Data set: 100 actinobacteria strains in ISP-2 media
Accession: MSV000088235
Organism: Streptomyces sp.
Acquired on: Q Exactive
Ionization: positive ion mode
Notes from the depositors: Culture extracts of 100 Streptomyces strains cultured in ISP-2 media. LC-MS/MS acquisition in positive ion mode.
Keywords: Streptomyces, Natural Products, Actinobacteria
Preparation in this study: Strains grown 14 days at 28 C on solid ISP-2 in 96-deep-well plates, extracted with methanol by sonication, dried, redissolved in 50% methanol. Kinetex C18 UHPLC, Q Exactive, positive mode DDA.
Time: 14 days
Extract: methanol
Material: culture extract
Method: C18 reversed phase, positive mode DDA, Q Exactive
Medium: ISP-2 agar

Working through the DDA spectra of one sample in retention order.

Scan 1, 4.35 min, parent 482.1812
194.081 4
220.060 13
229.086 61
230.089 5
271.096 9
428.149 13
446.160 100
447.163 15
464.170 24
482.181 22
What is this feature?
Tentative composition C26H28NO8+. Confidence 0.79.
Peak formulas, by exact mass: 482.181 = C26H28NO8+ (precursor) | 464.170 = C26H26NO7+ | 446.160 = C26H24NO6+ | 428.149 = C26H22NO5+ | 271.096 = C16H15O4+ | 229.086 = C14H13O3+ | 220.060 = C11H10NO4+ | 194.081 = C10H12NO3+

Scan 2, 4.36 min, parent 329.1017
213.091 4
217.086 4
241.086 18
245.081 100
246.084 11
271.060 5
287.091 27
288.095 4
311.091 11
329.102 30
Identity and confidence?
C18H17O6+; most likely C18H16O6 as [M+H]+. No structure assigned. Confidence 0.87.
Peak formulas, by exact mass: 329.102 = C18H17O6+ (precursor) | 311.091 = C18H15O5+ | 287.091 = C16H15O5+ | 271.060 = C15H11O5+ | 245.081 = C14H13O4+ | 241.086 = C15H13O3+ | 217.086 = C13H13O3+ | 213.091 = C14H13O2+

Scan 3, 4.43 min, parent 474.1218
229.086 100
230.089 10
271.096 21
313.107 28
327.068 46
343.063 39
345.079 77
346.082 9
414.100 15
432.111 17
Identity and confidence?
C23H24NO8S+; most likely C23H23NO8S as [M+H]+. No structure assigned. Confidence 0.91.
Peak formulas, by exact mass: 432.111 = C21H22NO7S+ | 414.100 = C21H20NO6S+ | 345.079 = C18H17O5S+ | 343.063 = C18H15O5S+ | 327.068 = C18H15O4S+ | 313.107 = C18H17O5+ | 271.096 = C16H15O4+ | 229.086 = C14H13O3+

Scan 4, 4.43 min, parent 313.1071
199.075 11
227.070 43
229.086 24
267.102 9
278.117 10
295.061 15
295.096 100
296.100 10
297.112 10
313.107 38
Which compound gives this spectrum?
Composition C18H17O5+; not identified further. Confidence 1.00.
Peak formulas, by exact mass: 313.107 = C18H17O5+ (precursor) | 295.096 = C18H15O4+ | 267.102 = C17H15O3+ | 229.086 = C14H13O3+ | 227.070 = C14H11O3+ | 199.075 = C13H11O2+

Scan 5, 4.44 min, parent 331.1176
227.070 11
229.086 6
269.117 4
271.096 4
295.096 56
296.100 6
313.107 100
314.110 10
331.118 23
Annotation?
C18H19O6+; most likely C18H18O6 as [M+H]+. No structure assigned. Confidence 0.94.
Peak formulas, by exact mass: 331.118 = C18H19O6+ (precursor) | 313.107 = C18H17O5+ | 295.096 = C18H15O4+ | 271.096 = C16H15O4+ | 269.117 = C17H17O3+ | 229.086 = C14H13O3+ | 227.070 = C14H11O3+
